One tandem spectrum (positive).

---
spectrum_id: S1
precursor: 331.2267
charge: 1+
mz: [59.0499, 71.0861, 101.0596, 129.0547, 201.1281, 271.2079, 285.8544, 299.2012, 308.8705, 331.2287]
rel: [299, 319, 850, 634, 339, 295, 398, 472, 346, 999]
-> Ion formula C21H31O3+; adduct and structure open. (p = 0.99). tR 5.2 min.
Fragment ions: 331.2287: C21H31O3+ (precursor); 299.2012: C20H27O2+; 201.1281: C14H17O+; 129.0547: C6H9O3+; 101.0596: C5H9O2+; 71.0861: C5H11+; 59.0499: C3H7O+

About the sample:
Organism or sample type: Mus musculus
Mass spectrometer: Q Exactive
Sex: female
Method: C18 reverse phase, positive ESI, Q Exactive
Material: uterus
Extract: methanol-water (1:1)
Title: ABX 3D Mouse Plates 17-21
Keywords: Antibiotics, mouse models
